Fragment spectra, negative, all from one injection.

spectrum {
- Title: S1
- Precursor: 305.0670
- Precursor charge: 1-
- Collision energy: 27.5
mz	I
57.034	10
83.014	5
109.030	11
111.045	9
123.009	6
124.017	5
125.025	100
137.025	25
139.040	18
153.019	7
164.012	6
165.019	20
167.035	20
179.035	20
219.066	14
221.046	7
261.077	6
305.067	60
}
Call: Neutral formula C15H14O7 ([M-H]-); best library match Epigallocatechin, SMILES Oc1cc(O)c2c(c1)OC(c1cc(O)c(O)c(O)c1)C(O)C2. Stereochemistry is not determined. Belongs to Flavonoids.
Peaks:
- 57.034: C3H5O-
- 83.014: C4H3O2-
- 109.030: C6H5O2-
- 111.045: C6H7O2-
- 125.025: C6H5O3- (piece *c1cc(O)c(O)c(O)c1)
- 137.025: C7H5O3-
- 139.040: C7H7O3-
- 165.019: C8H5O4-
- 167.035: C8H7O4-
- 179.035: C9H7O4- (piece *C1Oc2cc(O)cc(O)c2CC1O)
- 219.066: C12H11O4-
- 221.046: C11H9O5-
- 261.077: C14H13O5-
- 305.067: precursor

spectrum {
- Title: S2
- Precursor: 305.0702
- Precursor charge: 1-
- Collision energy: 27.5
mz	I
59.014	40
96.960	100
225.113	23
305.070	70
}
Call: Composition C12H17O7S-; not identified further. (p = 1.00).
Peaks:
- 59.014: C2H3O2-
- 96.960: HO4S-
- 225.113: C12H17O4-
- 305.070: precursor

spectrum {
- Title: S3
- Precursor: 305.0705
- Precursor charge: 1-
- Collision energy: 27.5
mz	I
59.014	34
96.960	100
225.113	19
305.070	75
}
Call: Composition C12H17O7S-; not identified further. (p = 1.00).
Peaks:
- 59.014: C2H3O2-
- 96.960: HO4S-
- 225.113: C12H17O4-
- 305.070: precursor

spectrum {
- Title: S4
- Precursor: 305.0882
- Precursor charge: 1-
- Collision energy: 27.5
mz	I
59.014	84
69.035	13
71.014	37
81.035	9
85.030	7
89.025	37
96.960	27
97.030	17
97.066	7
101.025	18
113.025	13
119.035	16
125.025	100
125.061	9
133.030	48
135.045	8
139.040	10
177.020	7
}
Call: C12H17O9-; most likely C12H18O9 as [M-H]-. No structure assigned. (p = 0.97).
Peaks:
- 59.014: C2H3O2-
- 69.035: C4H5O-
- 71.014: C3H3O2-
- 81.035: C5H5O-
- 85.030: C4H5O2-
- 89.025: C3H5O3-
- 97.030: C5H5O2-
- 97.066: C6H9O-
- 101.025: C4H5O3-
- 113.025: C5H5O3-
- 119.035: C4H7O4-
- 125.025: C6H5O3-
- 125.061: C7H9O2-
- 133.030: C8H5O2-
- 135.045: C8H7O2-
- 139.040: C7H7O3-
- 177.020: C9H5O4-
Ranked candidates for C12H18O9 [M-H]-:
- Penicitriketo, CC(=O)C1(O)C=C(OC2OC(CO)C(O)C(O)C2O)CO1 (0.13)
- O=C1C=CC(OC2OC(CO)C(O)C(O)C2O)C(O)C1O (in silico) (0.08)
- CC1(O)OCC=C(OC2OC(CO)C(O)C(O)C2O)C1=O (0.06)
- not listed (0.73)

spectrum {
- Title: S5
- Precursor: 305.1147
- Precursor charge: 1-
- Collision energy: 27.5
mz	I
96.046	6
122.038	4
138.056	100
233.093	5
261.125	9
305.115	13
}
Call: C15H17N2O5-; most likely C15H18N2O5 as [M-H]-. No structure assigned. (p = 0.99).
Peaks:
- 96.046: C5H6NO-
- 138.056: C7H8NO2-
- 233.093: C12H13N2O3-
- 261.125: C14H17N2O3-
- 305.115: precursor

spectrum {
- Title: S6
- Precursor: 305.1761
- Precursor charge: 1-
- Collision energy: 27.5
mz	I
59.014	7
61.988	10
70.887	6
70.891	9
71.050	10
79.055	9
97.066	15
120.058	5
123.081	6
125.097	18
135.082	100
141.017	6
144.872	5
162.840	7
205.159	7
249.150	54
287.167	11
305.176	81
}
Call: C18H25O4-; most likely C18H26O4 as [M-H]-. No structure assigned. (p = 0.96).
Peaks:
- 59.014: C2H3O2-
- 71.050: C4H7O-
- 79.055: C6H7-
- 97.066: C6H9O-
- 123.081: C8H11O-
- 125.097: C8H13O-
- 135.082: C9H11O-
- 205.159: C14H21O-
- 249.150: C15H21O3-
- 287.167: C18H23O3-
- 305.176: precursor

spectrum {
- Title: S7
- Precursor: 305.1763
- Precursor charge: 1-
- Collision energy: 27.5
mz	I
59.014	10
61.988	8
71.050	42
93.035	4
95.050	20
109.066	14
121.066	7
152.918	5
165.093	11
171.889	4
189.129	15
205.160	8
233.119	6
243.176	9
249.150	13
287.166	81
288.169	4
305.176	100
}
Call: C18H25O4-; most likely C18H26O4 as [M-H]-. No structure assigned. (p = 0.98).
Peaks:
- 59.014: C2H3O2-
- 71.050: C4H7O-
- 93.035: C6H5O-
- 95.050: C6H7O-
- 109.066: C7H9O-
- 121.066: C8H9O-
- 165.093: C10H13O2-
- 189.129: C13H17O-
- 205.160: C14H21O-
- 233.119: C14H17O3-
- 243.176: C17H23O-
- 249.150: C15H21O3-
- 287.166: C18H23O3-
- 305.176: precursor
Ranked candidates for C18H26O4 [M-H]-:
- CCC(O)C=CC1C(=O)C=CC1CC=CCCCCC(=O)O (0.09)
- CCC(=O)C=CC1=C(CCCCCCCC(=O)O)C(=O)CC1 (in silico) (0.05)
- not listed (0.86)

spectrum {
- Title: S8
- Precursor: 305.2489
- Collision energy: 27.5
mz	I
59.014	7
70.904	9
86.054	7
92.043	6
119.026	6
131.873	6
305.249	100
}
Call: Unassigned.

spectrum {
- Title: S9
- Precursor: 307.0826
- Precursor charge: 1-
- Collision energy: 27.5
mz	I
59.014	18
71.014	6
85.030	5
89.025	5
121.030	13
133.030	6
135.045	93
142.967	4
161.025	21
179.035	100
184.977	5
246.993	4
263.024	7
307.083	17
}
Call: C15H15O7-; most likely C15H16O7 as [M-H]-. No structure assigned. (p = 0.96).
Peaks:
- 59.014: C2H3O2-
- 71.014: C3H3O2-
- 85.030: C4H5O2-
- 89.025: C3H5O3-
- 121.030: C7H5O2-
- 133.030: C8H5O2-
- 135.045: C8H7O2-
- 161.025: C9H5O3-
- 179.035: C9H7O4-
- 307.083: precursor

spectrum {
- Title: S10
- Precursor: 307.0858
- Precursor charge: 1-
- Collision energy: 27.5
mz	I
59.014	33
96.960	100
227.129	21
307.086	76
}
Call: C12H19O7S-; most likely C12H20O7S as [M-H]-. No structure assigned. (p = 0.98).
Peaks:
- 59.014: C2H3O2-
- 96.960: HO4S-
- 227.129: C12H19O4-
- 307.086: precursor
Ranked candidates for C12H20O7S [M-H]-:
- 11-sulfooxy-9,10-dihydrojasmonic acid, CC(CCCC1C(=O)CCC1CC(=O)O)OS(=O)(=O)O (0.16)
- 12-sulfooxy-9,10-dihydrojasmonic acid, O=C(O)CC1CCC(=O)C1CCCCCOS(=O)(=O)O (0.06)
- not listed (0.78)

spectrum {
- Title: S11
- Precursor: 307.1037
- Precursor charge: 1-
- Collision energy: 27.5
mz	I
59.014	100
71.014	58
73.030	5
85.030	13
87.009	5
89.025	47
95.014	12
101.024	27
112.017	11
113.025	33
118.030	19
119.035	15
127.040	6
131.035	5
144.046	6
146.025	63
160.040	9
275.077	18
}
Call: Composition C12H19O9-; not identified further. (p = 1.00).
Peaks:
- 59.014: C2H3O2-
- 71.014: C3H3O2-
- 73.030: C3H5O2-
- 85.030: C4H5O2-
- 87.009: C3H3O3-
- 89.025: C3H5O3-
- 95.014: C5H3O2-
- 101.024: C4H5O3-
- 112.017: C5H4O3-•
- 113.025: C5H5O3-
- 119.035: C4H7O4-
- 127.040: C6H7O3-
- 131.035: C5H7O4-
- 275.077: C11H15O8-

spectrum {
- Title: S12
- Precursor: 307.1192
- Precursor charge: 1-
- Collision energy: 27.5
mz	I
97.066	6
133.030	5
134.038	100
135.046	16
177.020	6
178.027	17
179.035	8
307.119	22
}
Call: C16H19O6-; most likely C16H20O6 as [M-H]-. No structure assigned. Class: Cinnamic acids and derivatives. (p = 0.98).
Peaks:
- 97.066: C6H9O-
- 133.030: C8H5O2-
- 134.038: C8H6O2-•
- 135.046: C8H7O2-
- 177.020: C9H5O4-
- 178.027: C9H6O4-•
- 179.035: C9H7O4-
- 307.119: precursor

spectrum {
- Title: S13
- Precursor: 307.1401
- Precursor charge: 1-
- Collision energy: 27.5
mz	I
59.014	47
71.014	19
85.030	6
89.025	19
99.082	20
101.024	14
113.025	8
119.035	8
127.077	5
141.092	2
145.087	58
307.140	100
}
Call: Composition C13H23O8-; not identified further. Class: Fatty Acyls. (p = 1.00).
Peaks:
- 59.014: C2H3O2-
- 71.014: C3H3O2-
- 85.030: C4H5O2-
- 89.025: C3H5O3-
- 99.082: C6H11O-
- 101.024: C4H5O3-
- 113.025: C5H5O3-
- 119.035: C4H7O4-
- 127.077: C7H11O2-
- 141.092: C8H13O2-
- 145.087: C7H13O3-
- 307.140: precursor

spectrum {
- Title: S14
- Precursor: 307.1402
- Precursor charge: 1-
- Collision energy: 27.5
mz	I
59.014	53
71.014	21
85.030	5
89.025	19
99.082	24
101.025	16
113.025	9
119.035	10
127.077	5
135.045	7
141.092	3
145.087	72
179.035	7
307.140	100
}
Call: C13H23O8-; most likely C13H24O8 as [M-H]-. No structure assigned. (p = 0.99).
Peaks:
- 59.014: C2H3O2-
- 71.014: C3H3O2-
- 85.030: C4H5O2-
- 89.025: C3H5O3-
- 99.082: C6H11O-
- 101.025: C4H5O3-
- 113.025: C5H5O3-
- 119.035: C4H7O4-
- 127.077: C7H11O2-
- 135.045: C8H7O2-
- 141.092: C8H13O2-
- 145.087: C7H13O3-
- 307.140: precursor

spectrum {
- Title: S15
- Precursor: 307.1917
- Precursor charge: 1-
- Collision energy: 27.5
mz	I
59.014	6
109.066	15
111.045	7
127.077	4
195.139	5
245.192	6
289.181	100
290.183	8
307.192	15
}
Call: Composition C18H27O4-; not identified further. (p = 1.00).
Peaks:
- 59.014: C2H3O2-
- 109.066: C7H9O-
- 111.045: C6H7O2-
- 127.077: C7H11O2-
- 195.139: C12H19O2-
- 245.192: C17H25O-
- 289.181: C18H25O3-
- 307.192: precursor

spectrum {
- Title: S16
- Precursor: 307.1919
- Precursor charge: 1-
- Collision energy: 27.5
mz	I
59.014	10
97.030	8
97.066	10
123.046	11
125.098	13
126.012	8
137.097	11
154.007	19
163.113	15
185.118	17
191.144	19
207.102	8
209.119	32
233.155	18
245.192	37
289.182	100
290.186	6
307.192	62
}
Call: Composition C18H27O4-; not identified further. (p = 1.00).
Peaks:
- 59.014: C2H3O2-
- 97.030: C5H5O2-
- 97.066: C6H9O-
- 123.046: C7H7O2-
- 125.098: C8H13O-
- 137.097: C9H13O-
- 163.113: C11H15O-
- 185.118: C10H17O3-
- 191.144: C13H19O-
- 207.102: C12H15O3-
- 209.119: C12H17O3-
- 233.155: C15H21O2-
- 245.192: C17H25O-
- 289.182: C18H25O3-
- 307.192: precursor

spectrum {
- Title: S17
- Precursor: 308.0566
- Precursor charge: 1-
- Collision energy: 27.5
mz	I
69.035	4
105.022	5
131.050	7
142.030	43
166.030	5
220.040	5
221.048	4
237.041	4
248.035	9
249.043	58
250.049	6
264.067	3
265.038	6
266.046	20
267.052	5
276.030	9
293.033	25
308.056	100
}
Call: Composition C17H10NO5-; not identified further. (p = 1.00).
Peaks:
- 264.067: C16H10NO3-
- 266.046: C15H8NO4-
- 308.056: precursor

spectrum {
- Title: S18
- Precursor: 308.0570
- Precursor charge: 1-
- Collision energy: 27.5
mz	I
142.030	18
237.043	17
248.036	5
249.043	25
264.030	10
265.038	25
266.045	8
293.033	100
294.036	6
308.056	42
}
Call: C17H10NO5-; most likely C17H11NO5 as [M-H]-. No structure assigned. (p = 0.97).

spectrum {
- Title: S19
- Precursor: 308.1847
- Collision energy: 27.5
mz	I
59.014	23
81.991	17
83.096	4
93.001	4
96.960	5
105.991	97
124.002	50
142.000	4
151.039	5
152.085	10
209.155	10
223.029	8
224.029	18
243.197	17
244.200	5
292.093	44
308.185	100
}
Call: No confident match or formula.

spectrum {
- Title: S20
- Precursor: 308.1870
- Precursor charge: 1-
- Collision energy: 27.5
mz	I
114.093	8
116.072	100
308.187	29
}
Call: C17H26NO4-; most likely C17H27NO4 as [M-H]-. No structure assigned. Class: Carboxylic acids and derivatives. (p = 0.99).
Peaks:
- 114.093: C6H12NO-
- 116.072: C5H10NO2-
- 308.187: precursor
Ranked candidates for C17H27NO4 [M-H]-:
- CCC=CCC1C(=O)CCC1CC(=O)NC(C(=O)O)C(C)C (in silico) (0.16)
- not listed (0.84)

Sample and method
Source given for the study: Clematis chinensis
MS platform: Q Exactive
Study: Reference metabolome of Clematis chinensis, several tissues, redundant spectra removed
